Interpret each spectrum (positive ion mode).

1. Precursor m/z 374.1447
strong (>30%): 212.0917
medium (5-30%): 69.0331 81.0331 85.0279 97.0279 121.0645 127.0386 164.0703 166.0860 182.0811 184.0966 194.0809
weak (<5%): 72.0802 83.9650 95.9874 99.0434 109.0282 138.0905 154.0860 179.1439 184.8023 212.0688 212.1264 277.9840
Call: The ion is C16H24NO9+. (p = 1.00). RT = 70 s.
Peaks: m/z 69.0331 C4H5O+; m/z 81.0331 C5H5O+; m/z 85.0279 C4H5O2+; m/z 97.0279 C5H5O2+; m/z 109.0282 C6H5O2+; m/z 121.0645 C8H9O+; m/z 127.0386 C6H7O3+; m/z 154.0860 C8H12NO2+; m/z 164.0703 C9H10NO2+; m/z 166.0860 C9H12NO2+; m/z 182.0811 C9H12NO3+; m/z 184.0966 C9H14NO3+; m/z 194.0809 C10H12NO3+; m/z 212.0917 C10H14NO4+

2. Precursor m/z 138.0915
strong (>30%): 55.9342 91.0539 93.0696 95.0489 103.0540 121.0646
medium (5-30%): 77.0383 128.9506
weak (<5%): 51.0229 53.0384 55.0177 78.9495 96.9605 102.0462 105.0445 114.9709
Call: The ion is C8H12NO+. Likely class: Benzene and substituted derivatives. (p = 1.00). RT = 71 s.
Peaks: m/z 53.0384 C4H5+ (C4H7NO lost); m/z 77.0383 C6H5+ (C2H7NO lost); m/z 91.0539 C7H7+ (CH5NO lost); m/z 93.0696 C7H9+ (CH3NO lost); m/z 95.0489 C6H7O+ (C2H5N lost); m/z 103.0540 C8H7+ (H2O + NH3 lost); m/z 121.0646 C8H9O+ (NH3 lost)

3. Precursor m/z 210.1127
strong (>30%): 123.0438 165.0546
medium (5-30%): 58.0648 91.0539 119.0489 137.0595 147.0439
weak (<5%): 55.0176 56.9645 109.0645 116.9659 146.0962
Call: Ion C11H16NO3+, likely [M+H]+ of C11H15NO3; structure open. (p = 0.93). RT = 71 s.
Peaks: m/z 58.0648 C3H8N+; m/z 91.0539 C7H7+; m/z 119.0489 C8H7O+ (C3H9NO2 lost); m/z 123.0438 C7H7O2+ (C4H9NO lost); m/z 137.0595 C8H9O2+ (C3H7NO lost); m/z 147.0439 C9H7O2+ (C2H9NO lost); m/z 165.0546 C9H9O3+ (C2H7N lost)

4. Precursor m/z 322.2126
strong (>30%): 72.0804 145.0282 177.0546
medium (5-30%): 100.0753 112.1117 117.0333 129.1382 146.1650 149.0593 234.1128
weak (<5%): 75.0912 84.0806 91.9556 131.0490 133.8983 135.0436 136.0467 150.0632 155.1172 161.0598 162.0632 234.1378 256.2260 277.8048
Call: Ion C17H28N3O3+, likely [M+H]+ of C17H27N3O3; structure open. (p = 0.95). RT = 72 s.
Peaks: m/z 72.0804 C4H10N+; m/z 100.0753 C5H10NO+; m/z 112.1117 C7H14N+; m/z 117.0333 C8H5O+; m/z 129.1382 C7H17N2+; m/z 145.0282 C9H5O2+; m/z 146.1650 C7H20N3+; m/z 149.0593 C9H9O2+; m/z 177.0546 C10H9O3+; m/z 234.1128 C13H16NO3+ (C4H12N2 lost)
Chance of each structure for C17H27N3O3 [M+H]+: COc1cc(C=CC(=O)NCCCNCCCCN)ccc1O (in silico): 0.18; COc1cc(C=CC(=O)NCCCCNCCCN)ccc1O: 0.16; not listed: 0.66

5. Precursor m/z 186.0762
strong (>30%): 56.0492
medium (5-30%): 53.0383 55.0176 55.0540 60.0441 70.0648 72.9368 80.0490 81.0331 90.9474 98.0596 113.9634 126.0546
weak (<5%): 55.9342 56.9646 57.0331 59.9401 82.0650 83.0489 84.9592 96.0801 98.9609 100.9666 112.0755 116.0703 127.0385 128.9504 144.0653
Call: The ion is C8H12NO4+. (p = 1.00). RT = 72 s.
Peaks: m/z 53.0383 C4H5+; m/z 55.0176 C3H3O+; m/z 55.0540 C4H7+; m/z 56.0492 C3H6N+; m/z 60.0441 C2H6NO+; m/z 70.0648 C4H8N+; m/z 80.0490 C5H6N+; m/z 81.0331 C5H5O+; m/z 98.0596 C5H8NO+ (C3H4O3 lost); m/z 126.0546 C6H8NO2+ (C2H4O2 lost); m/z 127.0385 C6H7O3+ (C2H5NO lost)
Chance of each structure for C8H13NO5 [M+H-H2O]+: N2-Acetyl-aminoadipate, CC(=O)NC(CCCC(=O)O)C(=O)O: 0.15; not listed: 0.85

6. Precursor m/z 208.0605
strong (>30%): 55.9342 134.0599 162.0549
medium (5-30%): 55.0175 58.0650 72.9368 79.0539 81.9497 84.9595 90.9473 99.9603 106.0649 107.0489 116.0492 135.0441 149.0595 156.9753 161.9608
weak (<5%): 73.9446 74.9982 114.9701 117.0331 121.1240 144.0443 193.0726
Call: The ion is C10H10NO4+. (p = 1.00). RT = 73 s.
Peaks: m/z 55.0175 C3H3O+; m/z 79.0539 C6H7+; m/z 106.0649 C7H8N+; m/z 107.0489 C7H7O+; m/z 116.0492 C8H6N+ (C2H4O4 lost); m/z 134.0599 C8H8NO+ (C2H2O3 lost); m/z 135.0441 C8H7O2+ (C2H3NO2 lost); m/z 149.0595 C9H9O2+ (CHNO2 lost); m/z 162.0549 C9H8NO2+ (CH2O2 lost)
Chance of each structure for C10H9NO4 [M+H]+: JS-1, O=C(O)C1Cc2cc(O)c(O)cc2C=N1: 0.07; 6,8-dihydroxy-3,4-dihydroisoquinoline-3-carboxylic acid, O=C(O)C1Cc2cc(O)cc(O)c2C=N1: 0.05; not listed: 0.88

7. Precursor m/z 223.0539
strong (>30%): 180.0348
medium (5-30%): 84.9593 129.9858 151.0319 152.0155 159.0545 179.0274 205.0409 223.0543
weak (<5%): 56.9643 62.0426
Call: Ion C10H11N2O2S+, likely [M+H]+ of C10H10N2O2S; structure open. (p = 0.73). RT = 75 s.
Peaks: m/z 151.0319 C7H7N2S+ (C3H4O2 lost); m/z 152.0155 C7H6NOS+ (C3H5NO lost); m/z 159.0545 C9H7N2O+ (CH4OS lost); m/z 179.0274 C8H7N2OS+ (C2H4O lost); m/z 180.0348 C8H8N2OS+•; m/z 223.0543 C10H11N2O2S+ precursor

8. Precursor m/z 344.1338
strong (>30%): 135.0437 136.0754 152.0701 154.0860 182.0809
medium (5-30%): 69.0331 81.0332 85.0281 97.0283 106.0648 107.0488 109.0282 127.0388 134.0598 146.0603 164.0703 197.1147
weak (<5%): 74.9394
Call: Precursor ion composition C15H22NO8+; no structure assigned. RT = 75 s.
Peaks: m/z 69.0331 C4H5O+; m/z 81.0332 C5H5O+; m/z 85.0281 C4H5O2+; m/z 97.0283 C5H5O2+; m/z 107.0488 C7H7O+; m/z 109.0282 C6H5O2+; m/z 127.0388 C6H7O3+; m/z 135.0437 C8H7O2+; m/z 152.0701 C8H10NO2+; m/z 154.0860 C8H12NO2+; m/z 164.0703 C9H10NO2+; m/z 182.0809 C9H12NO3+

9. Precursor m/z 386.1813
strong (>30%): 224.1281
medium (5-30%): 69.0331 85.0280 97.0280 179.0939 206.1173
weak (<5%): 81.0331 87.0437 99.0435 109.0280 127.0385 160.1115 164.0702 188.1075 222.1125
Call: Ion C18H28NO8+, likely [M+H]+ of C18H27NO8; structure open. (p = 0.96). RT = 76 s.
Peaks: m/z 69.0331 C4H5O+; m/z 85.0280 C4H5O2+; m/z 97.0280 C5H5O2+; m/z 127.0385 C6H7O3+; m/z 206.1173 C12H16NO2+; m/z 224.1281 C12H18NO3+

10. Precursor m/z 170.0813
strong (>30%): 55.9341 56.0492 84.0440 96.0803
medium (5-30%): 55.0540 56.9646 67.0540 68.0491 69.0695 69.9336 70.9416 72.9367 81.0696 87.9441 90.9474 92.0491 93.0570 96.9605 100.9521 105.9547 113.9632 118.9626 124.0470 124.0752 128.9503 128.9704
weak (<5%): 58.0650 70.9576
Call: The ion is C8H12NO3+. (p = 0.99). RT = 79 s.
Peaks: m/z 55.0540 C4H7+; m/z 56.0492 C3H6N+; m/z 58.0650 C3H8N+; m/z 67.0540 C5H7+; m/z 68.0491 C4H6N+; m/z 69.0695 C5H9+; m/z 81.0696 C6H9+ (C2H3NO3 lost); m/z 84.0440 C4H6NO+ (C4H6O2 lost); m/z 92.0491 C6H6N+ (C2H6O3 lost); m/z 93.0570 C6H7N+•; m/z 96.0803 C6H10N+ (C2H2O3 lost); m/z 124.0752 C7H10NO+ (CH2O2 lost)
Chance of each structure for C8H11NO3 [M+H]+: prop-2-enyl (2S)-5-oxopyrrolidine-2-carboxylate, C=CCOC(=O)C1CCC(=O)N1: 0.10; 1-cyclopropyl-5-oxopyrrolidine-2-carboxylic acid, O=C(O)C1CCC(=O)N1C1CC1: 0.08; not listed: 0.82

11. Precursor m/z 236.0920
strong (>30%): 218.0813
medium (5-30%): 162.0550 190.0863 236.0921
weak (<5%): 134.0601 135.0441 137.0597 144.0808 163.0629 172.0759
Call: Ion C12H14NO4+, likely [M+H]+ of C12H13NO4; structure open. (p = 0.79). RT = 80 s.
Peaks: m/z 162.0550 C9H8NO2+ (C3H6O2 lost); m/z 190.0863 C11H12NO2+ (CH2O2 lost); m/z 218.0813 C12H12NO3+ (H2O lost); m/z 236.0921 C12H14NO4+ precursor

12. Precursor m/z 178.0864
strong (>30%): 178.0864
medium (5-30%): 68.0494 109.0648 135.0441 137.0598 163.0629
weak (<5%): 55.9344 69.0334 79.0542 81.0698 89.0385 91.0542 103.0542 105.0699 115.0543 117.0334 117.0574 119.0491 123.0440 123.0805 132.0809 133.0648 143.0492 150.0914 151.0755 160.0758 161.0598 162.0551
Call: The ion is C10H12NO2+. (p = 1.00). RT = 81 s.
Peaks: m/z 68.0494 C4H6N+; m/z 79.0542 C6H7+ (C4H5NO2 lost); m/z 81.0698 C6H9+ (C4H3NO2 lost); m/z 89.0385 C7H5+ (C3H7NO2 lost); m/z 91.0542 C7H7+ (C3H5NO2 lost); m/z 105.0699 C8H9+ (C2H3NO2 lost); m/z 109.0648 C7H9O+ (C3H3NO lost); m/z 115.0543 C9H7+ (CH5NO2 lost); m/z 123.0440 C7H7O2+ (C3H5N lost); m/z 123.0805 C8H11O+ (C2HNO lost); m/z 132.0809 C9H10N+ (CH2O2 lost); m/z 133.0648 C9H9O+ (CH3NO lost); m/z 135.0441 C8H7O2+ (C2H5N lost); m/z 137.0598 C8H9O2+ (C2H3N lost); m/z 143.0492 C10H7O+ (H2O + NH3 lost); m/z 150.0914 C9H12NO+ (CO lost); m/z 151.0755 C9H11O2+ (HCN lost); m/z 160.0758 C10H10NO+ (H2O lost); m/z 161.0598 C10H9O2+ (NH3 lost); m/z 162.0551 C9H8NO2+ (CH4 lost); m/z 163.0629 C9H9NO2+•; m/z 178.0864 C10H12NO2+ precursor

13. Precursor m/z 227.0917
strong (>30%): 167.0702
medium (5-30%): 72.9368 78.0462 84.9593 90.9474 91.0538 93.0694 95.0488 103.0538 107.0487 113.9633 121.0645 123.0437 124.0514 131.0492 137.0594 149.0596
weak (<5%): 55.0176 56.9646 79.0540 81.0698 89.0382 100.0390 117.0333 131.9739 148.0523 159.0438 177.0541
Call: Ion C11H15O5+, likely [M+H]+ of C11H14O5; structure open. (p = 0.97). RT = 81 s.
Peaks: m/z 55.0176 C3H3O+; m/z 79.0540 C6H7+; m/z 81.0698 C6H9+; m/z 89.0382 C7H5+; m/z 91.0538 C7H7+; m/z 93.0694 C7H9+; m/z 95.0488 C6H7O+; m/z 103.0538 C8H7+; m/z 107.0487 C7H7O+; m/z 117.0333 C8H5O+; m/z 121.0645 C8H9O+; m/z 123.0437 C7H7O2+; m/z 131.0492 C9H7O+ (C2H8O4 lost); m/z 137.0594 C8H9O2+ (C3H6O3 lost); m/z 149.0596 C9H9O2+ (C2H6O3 lost); m/z 159.0438 C10H7O2+ (CH8O3 lost); m/z 167.0702 C9H11O3+ (C2H4O2 lost); m/z 177.0541 C10H9O3+ (CH6O2 lost)

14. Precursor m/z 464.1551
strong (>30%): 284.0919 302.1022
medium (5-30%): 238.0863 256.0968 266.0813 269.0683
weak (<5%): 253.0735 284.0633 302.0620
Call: The ion is C22H26NO10+. (p = 0.94). RT = 83 s.
Peaks: m/z 238.0863 C15H12NO2+; m/z 256.0968 C15H14NO3+; m/z 266.0813 C16H12NO3+; m/z 269.0683 C15H11NO4+•; m/z 284.0919 C16H14NO4+; m/z 302.1022 C16H16NO5+

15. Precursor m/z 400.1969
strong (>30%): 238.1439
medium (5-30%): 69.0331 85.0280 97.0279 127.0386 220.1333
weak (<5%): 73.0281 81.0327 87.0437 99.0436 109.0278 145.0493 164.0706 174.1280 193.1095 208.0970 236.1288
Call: The ion is C19H30NO8+. (p = 0.97). RT = 84 s.
Peaks: m/z 69.0331 C4H5O+; m/z 85.0280 C4H5O2+; m/z 97.0279 C5H5O2+; m/z 127.0386 C6H7O3+; m/z 220.1333 C13H18NO2+; m/z 238.1439 C13H20NO3+

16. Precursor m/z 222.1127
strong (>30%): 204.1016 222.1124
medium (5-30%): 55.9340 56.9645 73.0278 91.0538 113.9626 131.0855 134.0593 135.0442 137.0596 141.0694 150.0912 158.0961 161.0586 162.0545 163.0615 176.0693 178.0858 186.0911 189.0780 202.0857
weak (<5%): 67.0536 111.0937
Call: Ion C12H16NO3+, likely [M+H]+ of C12H15NO3; structure open. (p = 0.86). RT = 90 s.
Peaks: m/z 67.0536 C5H7+; m/z 73.0278 C3H5O2+; m/z 91.0538 C7H7+; m/z 131.0855 C10H11+ (C2H5NO3 lost); m/z 134.0593 C8H8NO+ (C4H8O2 lost); m/z 135.0442 C8H7O2+ (C4H9NO lost); m/z 137.0596 C8H9O2+ (C4H7NO lost); m/z 141.0694 C11H9+ (CH7NO3 lost); m/z 150.0912 C9H12NO+ (C3H4O2 lost); m/z 158.0961 C11H12N+ (CH2O2 + H2O lost); m/z 161.0586 C10H9O2+ (C2H7NO lost); m/z 162.0545 C9H8NO2+ (C3H8O lost); m/z 176.0693 C10H10NO2+ (C2H6O lost); m/z 178.0858 C10H12NO2+ (C2H4O lost); m/z 186.0911 C12H12NO+ (2 H2O lost); m/z 204.1016 C12H14NO2+ (H2O lost); m/z 222.1124 C12H16NO3+ precursor
Chance of each structure for C12H15NO3 [M+H]+: CC(O)CC1=NCCc2cc(O)c(O)cc21 (in silico): 0.16; not listed: 0.84

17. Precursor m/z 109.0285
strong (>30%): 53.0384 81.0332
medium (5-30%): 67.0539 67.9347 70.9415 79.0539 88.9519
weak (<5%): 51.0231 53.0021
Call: The ion is C6H5O2+. (p = 1.00). RT = 93 s.
Peaks: m/z 51.0231 C4H3+ (C2H2O2 lost); m/z 53.0384 C4H5+ (C2O2 lost); m/z 81.0332 C5H5O+ (CO lost)
Chance of each structure: 5-Hydroxymethyl-2-furancarboxaldehyde, O=Cc1ccc(CO)o1 as [M+H-H2O]+: 0.41; 1,4-benzoquinone, O=C1C=CC(=O)C=C1 as [M+H]+: 0.04; not listed: 0.55

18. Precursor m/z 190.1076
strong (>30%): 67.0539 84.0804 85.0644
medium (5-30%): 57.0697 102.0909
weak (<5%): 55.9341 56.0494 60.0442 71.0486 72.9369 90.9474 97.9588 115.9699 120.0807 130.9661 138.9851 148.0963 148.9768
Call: The ion is C8H16NO4+. (p = 1.00). RT = 94 s.
Peaks: m/z 57.0697 C4H9+; m/z 60.0442 C2H6NO+; m/z 67.0539 C5H7+; m/z 84.0804 C5H10N+; m/z 85.0644 C5H9O+; m/z 102.0909 C5H12NO+ (C3H4O3 lost)

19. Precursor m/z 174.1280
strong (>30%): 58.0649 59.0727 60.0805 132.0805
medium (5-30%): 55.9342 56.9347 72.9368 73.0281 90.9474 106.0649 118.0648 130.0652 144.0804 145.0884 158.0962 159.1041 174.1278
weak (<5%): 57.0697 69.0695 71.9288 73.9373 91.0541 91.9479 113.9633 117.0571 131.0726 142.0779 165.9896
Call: The ion is C12H16N+. (p = 0.93). RT = 95 s.
Peaks: m/z 57.0697 C4H9+; m/z 58.0649 C3H8N+; m/z 60.0805 C3H10N+; m/z 91.0541 C7H7+ (C5H9N lost); m/z 106.0649 C7H8N+ (C5H8 lost); m/z 118.0648 C8H8N+ (C4H8 lost); m/z 130.0652 C9H8N+ (C3H8 lost); m/z 132.0805 C9H10N+ (C3H6 lost); m/z 144.0804 C10H10N+ (C2H6 lost); m/z 158.0962 C11H12N+ (CH4 lost); m/z 174.1278 C12H16N+ precursor

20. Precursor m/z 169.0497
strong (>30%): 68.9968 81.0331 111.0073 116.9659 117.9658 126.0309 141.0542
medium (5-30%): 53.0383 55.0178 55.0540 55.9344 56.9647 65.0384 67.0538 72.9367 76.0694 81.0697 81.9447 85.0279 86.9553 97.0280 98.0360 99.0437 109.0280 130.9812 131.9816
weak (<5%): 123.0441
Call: Ion C8H9O4+, likely [M+H]+ of C8H8O4; structure open. (p = 0.91). RT = 104 s.
Peaks: m/z 53.0383 C4H5+; m/z 55.0178 C3H3O+; m/z 55.0540 C4H7+; m/z 65.0384 C5H5+; m/z 67.0538 C5H7+; m/z 68.9968 C3HO2+; m/z 81.0331 C5H5O+ (C3H4O3 lost); m/z 81.0697 C6H9+ (C2O4 lost); m/z 85.0279 C4H5O2+ (C4H4O2 lost); m/z 97.0280 C5H5O2+ (C3H4O2 lost); m/z 99.0437 C5H7O2+ (C3H2O2 lost); m/z 109.0280 C6H5O2+ (C2H4O2 lost); m/z 111.0073 C5H3O3+ (C3H6O lost); m/z 123.0441 C7H7O2+ (CH2O2 lost); m/z 126.0309 C6H6O3+•; m/z 141.0542 C7H9O3+ (CO lost)
Chance of each structure for C8H8O4 [M+H]+: 2,5-Dimethoxy-1,4-benzoquinone, COC1=CC(=O)C(OC)=CC1=O: 0.05; 2,6-Dimethoxyquinone, COC1=CC(=O)C=C(OC)C1=O: 0.05; 4,5-dimethoxycyclohexa-3,5-diene-1,2-dione, COC1=CC(=O)C(=O)C=C1OC: 0.05; 3,5-dimethoxycyclohexa-3,5-diene-1,2-dione, COC1=CC(=O)C(=O)C(OC)=C1: 0.04; not listed: 0.81

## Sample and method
Organism or sample type: Piper nigrum
Study design: Test dataset for a metabolomics workshop on feature-based molecular networking. Extracts of three Piper species were analysed by untargeted LC-MS/MS with blanks and system suitability runs.
Sample: method: Orbitrap ID-X, LC-MS/MS
Dataset: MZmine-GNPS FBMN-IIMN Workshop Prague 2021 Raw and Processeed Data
